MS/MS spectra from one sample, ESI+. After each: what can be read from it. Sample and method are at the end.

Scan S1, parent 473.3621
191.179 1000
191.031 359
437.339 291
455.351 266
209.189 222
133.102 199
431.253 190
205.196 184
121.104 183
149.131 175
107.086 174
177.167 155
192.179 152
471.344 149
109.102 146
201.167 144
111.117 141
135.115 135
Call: Composition C30H49O4+; not identified further. Eluted at 429 s.
Structure candidates for C30H48O4 [M+H]+, most likely first: 10% CC1(C(=O)O)CCC2(C)CCC3(C)C(=CC(O)C4C5(C)CCC(O)C(C)(C)C5CCC43C)C2C1 | 9% Triptotriterpenic acid A, CC1(C(=O)O)CC(O)C2(C)CCC3(C)C(=CCC4C5(C)CCC(O)C(C)(C)C5CCC43C)C2C1 | 81% something else

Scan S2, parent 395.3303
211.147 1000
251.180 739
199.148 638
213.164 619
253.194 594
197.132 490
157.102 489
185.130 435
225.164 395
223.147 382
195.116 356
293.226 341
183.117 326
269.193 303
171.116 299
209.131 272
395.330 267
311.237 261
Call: Composition C28H43O+; not identified further. Class: Steroids and steroid derivatives. Eluted at 430 s.

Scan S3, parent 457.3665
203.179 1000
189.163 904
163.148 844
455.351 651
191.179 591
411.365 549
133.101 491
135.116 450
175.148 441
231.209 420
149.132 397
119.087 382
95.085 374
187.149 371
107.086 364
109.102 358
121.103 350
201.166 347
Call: Ion C30H49O3+, likely [M+H]+ of C30H48O3; structure open. Class: Prenol lipids. Eluted at 433 s.
Structure candidates for C30H48O3 [M+H]+, most likely first: 30% Oleanolic acid, CC1(C)CCC2(C(=O)O)CCC3(C)C(=CCC4C5(C)CCC(O)C(C)(C)C5CCC43C)C2C1 | 15% Ursolic acid, CC1CCC2(C(=O)O)CCC3(C)C(=CCC4C5(C)CCC(O)C(C)(C)C5CCC43C)C2C1C | 8% CC(C)=C1CCC2(C(=O)O)CCC3(C)C(CCC4C5(C)CCC(O)C(C)(C)C5CCC43C)C12 | 4% 28-oxoallobetulin, CC1(C)CCC23CCC4(C)C(CCC5C6(C)CCC(O)C(C)(C)C6CCC54C)C2C1OC3=O | 3% Maprounic acid, CC1(C)CCC2(C(=O)O)CC=C3C(C)(CCC4C3(C)CCC3C(C)(C)C(O)CCC43C)C2C1 | 40% something else

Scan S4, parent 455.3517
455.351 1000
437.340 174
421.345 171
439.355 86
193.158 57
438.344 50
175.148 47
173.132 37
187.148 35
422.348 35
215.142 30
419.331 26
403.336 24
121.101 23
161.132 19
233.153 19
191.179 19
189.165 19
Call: Composition C30H47O3+; not identified further. Eluted at 443 s.

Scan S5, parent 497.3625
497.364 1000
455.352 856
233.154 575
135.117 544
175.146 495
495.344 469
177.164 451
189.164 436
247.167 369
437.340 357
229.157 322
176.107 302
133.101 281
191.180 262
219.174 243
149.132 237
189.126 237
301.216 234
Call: Composition C32H49O4+; not identified further. Eluted at 444 s.

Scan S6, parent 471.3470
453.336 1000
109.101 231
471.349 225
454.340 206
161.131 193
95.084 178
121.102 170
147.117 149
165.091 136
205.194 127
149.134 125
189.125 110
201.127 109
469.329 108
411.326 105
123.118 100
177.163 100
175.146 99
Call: Composition C30H47O4+; not identified further. Eluted at 448 s.

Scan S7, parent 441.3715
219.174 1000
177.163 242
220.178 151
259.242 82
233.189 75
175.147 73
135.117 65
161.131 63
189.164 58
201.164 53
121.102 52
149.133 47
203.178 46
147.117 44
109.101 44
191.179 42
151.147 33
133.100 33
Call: Ion C30H49O2+, likely [M+H]+ of C30H48O2; structure open. Eluted at 456 s.

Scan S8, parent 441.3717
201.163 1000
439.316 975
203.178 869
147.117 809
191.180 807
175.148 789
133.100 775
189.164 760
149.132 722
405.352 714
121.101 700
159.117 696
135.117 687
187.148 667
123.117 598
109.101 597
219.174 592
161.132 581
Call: Composition C30H49O2+; not identified further. Eluted at 461 s.

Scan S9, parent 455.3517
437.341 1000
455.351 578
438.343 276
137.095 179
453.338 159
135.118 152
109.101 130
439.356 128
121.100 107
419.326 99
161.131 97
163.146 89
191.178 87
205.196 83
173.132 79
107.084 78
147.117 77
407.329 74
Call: Composition C30H47O3+; not identified further. Eluted at 461 s.

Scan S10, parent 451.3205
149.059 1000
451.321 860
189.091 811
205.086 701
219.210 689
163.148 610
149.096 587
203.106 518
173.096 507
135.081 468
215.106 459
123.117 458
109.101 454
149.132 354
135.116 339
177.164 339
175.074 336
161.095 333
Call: Best ion formula, uncertain: C30H43O3+. Eluted at 462 s.

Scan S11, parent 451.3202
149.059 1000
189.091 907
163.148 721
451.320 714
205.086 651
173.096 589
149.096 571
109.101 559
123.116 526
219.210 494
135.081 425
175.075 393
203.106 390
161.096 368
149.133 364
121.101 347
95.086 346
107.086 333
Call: Best ion formula, uncertain: C30H43O3+. Eluted at 463 s.

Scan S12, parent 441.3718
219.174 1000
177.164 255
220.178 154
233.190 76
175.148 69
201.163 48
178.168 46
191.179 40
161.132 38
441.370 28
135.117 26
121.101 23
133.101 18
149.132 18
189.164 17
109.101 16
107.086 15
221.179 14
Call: Composition C30H49O2+; not identified further. Eluted at 464 s.

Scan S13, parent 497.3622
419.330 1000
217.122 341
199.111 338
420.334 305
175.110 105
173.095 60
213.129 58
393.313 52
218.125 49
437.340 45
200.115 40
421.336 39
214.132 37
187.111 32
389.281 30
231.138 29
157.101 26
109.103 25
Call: Composition C32H49O4+; not identified further. Eluted at 465 s.

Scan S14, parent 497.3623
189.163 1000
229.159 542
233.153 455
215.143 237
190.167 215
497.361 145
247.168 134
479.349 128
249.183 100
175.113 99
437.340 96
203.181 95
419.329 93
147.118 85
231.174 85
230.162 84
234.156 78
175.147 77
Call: Composition C32H49O4+; not identified further. Eluted at 469 s.

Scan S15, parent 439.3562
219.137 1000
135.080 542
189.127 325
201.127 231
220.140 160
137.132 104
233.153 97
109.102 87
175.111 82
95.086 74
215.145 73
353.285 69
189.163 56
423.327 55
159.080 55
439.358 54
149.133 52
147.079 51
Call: Ion C30H47O2+, likely [M+H]+ of C30H46O2; structure open. Eluted at 470 s.

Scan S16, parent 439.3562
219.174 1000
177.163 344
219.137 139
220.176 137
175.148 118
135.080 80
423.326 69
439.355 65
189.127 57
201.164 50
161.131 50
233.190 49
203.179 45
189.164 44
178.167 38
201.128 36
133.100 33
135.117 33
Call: Composition C30H47O2+; not identified further. Eluted at 472 s.

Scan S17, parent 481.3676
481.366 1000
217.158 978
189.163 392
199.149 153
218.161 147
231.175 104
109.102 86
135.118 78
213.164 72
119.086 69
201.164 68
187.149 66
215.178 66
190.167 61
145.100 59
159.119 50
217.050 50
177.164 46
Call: Composition C32H49O3+; not identified further. Eluted at 476 s.

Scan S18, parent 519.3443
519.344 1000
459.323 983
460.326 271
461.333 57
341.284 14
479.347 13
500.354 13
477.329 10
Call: Composition C32H48NaO4+; not identified further. This ion alone may not settle the call. Eluted at 482 s.

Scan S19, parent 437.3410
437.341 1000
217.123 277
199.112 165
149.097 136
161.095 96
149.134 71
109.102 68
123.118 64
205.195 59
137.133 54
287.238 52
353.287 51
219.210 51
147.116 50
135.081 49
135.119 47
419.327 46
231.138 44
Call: Composition C30H45O2+; not identified further. Eluted at 488 s.

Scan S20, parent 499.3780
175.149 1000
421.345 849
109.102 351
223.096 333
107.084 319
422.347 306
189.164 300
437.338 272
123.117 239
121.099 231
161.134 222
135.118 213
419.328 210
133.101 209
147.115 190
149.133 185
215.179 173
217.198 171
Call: Composition C32H51O4+; not identified further. Eluted at 492 s.

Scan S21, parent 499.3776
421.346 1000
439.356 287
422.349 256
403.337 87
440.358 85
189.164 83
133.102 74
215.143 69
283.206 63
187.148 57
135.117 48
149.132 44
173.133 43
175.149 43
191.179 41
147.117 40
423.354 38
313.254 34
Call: Composition C32H51O4+; not identified further. Eluted at 496 s.

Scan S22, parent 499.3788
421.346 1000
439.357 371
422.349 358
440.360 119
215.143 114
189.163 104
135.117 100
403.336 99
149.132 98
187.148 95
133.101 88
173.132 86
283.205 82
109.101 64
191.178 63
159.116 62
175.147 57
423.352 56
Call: Composition C32H51O4+; not identified further. Eluted at 497 s.

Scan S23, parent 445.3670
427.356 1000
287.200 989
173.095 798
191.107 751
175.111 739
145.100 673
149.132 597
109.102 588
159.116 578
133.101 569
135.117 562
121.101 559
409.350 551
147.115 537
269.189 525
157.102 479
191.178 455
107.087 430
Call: Composition C29H49O3+; not identified further. Eluted at 500 s.

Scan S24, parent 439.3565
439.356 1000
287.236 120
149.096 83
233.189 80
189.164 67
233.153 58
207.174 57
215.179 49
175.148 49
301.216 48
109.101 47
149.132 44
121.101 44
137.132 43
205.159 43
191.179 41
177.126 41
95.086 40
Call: Composition C30H47O2+; not identified further. Eluted at 500 s.

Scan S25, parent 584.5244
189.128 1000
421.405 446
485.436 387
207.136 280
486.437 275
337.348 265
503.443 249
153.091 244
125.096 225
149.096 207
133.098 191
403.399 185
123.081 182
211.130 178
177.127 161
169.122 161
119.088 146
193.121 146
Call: Ion C35H70NO5+, likely [M+NH4]+ of C35H66O5; structure open. Eluted at 532 s.

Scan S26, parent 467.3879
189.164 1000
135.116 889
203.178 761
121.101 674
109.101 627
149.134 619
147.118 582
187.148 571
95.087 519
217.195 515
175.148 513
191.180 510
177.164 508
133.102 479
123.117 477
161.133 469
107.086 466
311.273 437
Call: Ion C32H51O2+, likely [M+H]+ of C32H50O2; structure open. Eluted at 541 s.

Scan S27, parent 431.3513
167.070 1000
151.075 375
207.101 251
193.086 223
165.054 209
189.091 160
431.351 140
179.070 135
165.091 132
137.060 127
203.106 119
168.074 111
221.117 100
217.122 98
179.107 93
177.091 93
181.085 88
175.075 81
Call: Best ion formula, uncertain: C28H47O3+. Eluted at 551 s.

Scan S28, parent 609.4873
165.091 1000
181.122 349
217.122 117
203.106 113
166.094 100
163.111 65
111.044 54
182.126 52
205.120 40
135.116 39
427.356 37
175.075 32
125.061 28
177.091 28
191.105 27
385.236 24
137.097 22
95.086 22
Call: Composition C40H65O4+; not identified further. Eluted at 572 s.

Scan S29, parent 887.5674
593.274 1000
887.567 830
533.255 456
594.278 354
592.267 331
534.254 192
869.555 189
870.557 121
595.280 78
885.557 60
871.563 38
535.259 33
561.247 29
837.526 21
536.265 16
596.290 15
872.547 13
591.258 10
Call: Ion C55H75N4O6+, likely [M+H]+ of C55H74N4O6; structure open. Eluted at 604 s.

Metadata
Organism: Atta texana
MS platform: maXis
Method: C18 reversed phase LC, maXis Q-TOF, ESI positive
Material: fungus garden
Setting: fungus garden layer D
Extract: dichloromethane-methanol (2:1)
Title: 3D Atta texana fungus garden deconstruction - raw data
